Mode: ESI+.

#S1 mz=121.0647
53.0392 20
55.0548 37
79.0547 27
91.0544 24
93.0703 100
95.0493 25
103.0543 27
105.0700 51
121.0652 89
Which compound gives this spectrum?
The ion is C8H9O+. Observed at 0.2 min.
Peak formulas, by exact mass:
53.0392 C4H5+
55.0548 C4H7+
79.0547 C6H7+
91.0544 C7H7+
93.0703 C7H9+
95.0493 C6H7O+
103.0543 C8H7+
121.0652 C8H9O+ precursor

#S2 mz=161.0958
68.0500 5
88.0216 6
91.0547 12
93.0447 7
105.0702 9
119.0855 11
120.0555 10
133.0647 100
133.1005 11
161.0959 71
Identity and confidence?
The ion is C11H13O+. Observed at 0.2 min.
Peak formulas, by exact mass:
91.0547 C7H7+
105.0702 C8H9+
119.0855 C9H11+
133.0647 C9H9O+
133.1005 C10H13+
161.0959 C11H13O+ precursor
Ranked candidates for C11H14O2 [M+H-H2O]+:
3-(4-ethylphenyl)propanoic Acid, CCc1ccc(CCC(=O)O)cc1 12%
Ethyl 3-phenylpropionate, CCOC(=O)CCc1ccccc1 6%
none of these 82%

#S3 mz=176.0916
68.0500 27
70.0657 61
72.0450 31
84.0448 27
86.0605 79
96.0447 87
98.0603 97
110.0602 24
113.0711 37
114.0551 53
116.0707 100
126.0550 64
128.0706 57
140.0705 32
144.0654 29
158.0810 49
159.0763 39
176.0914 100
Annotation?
The ion is C7H14NO4+. Observed at 0.3 min.
Peak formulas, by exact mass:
68.0500 C4H6N+
70.0657 C4H8N+
72.0450 C3H6NO+
84.0448 C4H6NO+
86.0605 C4H8NO+
96.0447 C5H6NO+
98.0603 C5H8NO+
110.0602 C6H8NO+
114.0551 C5H8NO2+
116.0707 C5H10NO2+
126.0550 C6H8NO2+
128.0706 C6H10NO2+
140.0705 C7H10NO2+
144.0654 C6H10NO3+
158.0810 C7H12NO3+
176.0914 C7H14NO4+ precursor

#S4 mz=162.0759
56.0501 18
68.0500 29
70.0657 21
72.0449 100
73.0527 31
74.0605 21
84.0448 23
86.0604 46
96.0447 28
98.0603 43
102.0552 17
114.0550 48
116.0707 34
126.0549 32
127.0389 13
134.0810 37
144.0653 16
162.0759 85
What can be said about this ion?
The ion is C6H12NO4+. Observed at 0.3 min.
Peak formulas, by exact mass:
56.0501 C3H6N+
68.0500 C4H6N+
70.0657 C4H8N+
72.0449 C3H6NO+
74.0605 C3H8NO+
84.0448 C4H6NO+
86.0604 C4H8NO+
96.0447 C5H6NO+
98.0603 C5H8NO+
102.0552 C4H8NO2+
114.0550 C5H8NO2+
116.0707 C5H10NO2+
126.0549 C6H8NO2+
127.0389 C6H7O3+
134.0810 C5H12NO3+
144.0653 C6H10NO3+
162.0759 C6H12NO4+ precursor

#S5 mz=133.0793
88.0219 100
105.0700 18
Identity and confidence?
C5H13N2S+; most likely C5H12N2S as [M+H]+. No structure assigned. Observed at 0.2 min.
Peak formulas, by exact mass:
88.0219 C3H6NS+
Ranked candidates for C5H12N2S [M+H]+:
Tetramethylthiourea, CN(C)C(=S)N(C)C 14%
N,N'-Diethylthiourea, CCNC(=S)NCC 7%
none of these 79%

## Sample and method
Sample origin: Streptomyces sp.
MS platform: Q Exactive HF
Project: Tuebingen Natural Product discover Class
Keywords: Natural compounds, Streptomyces
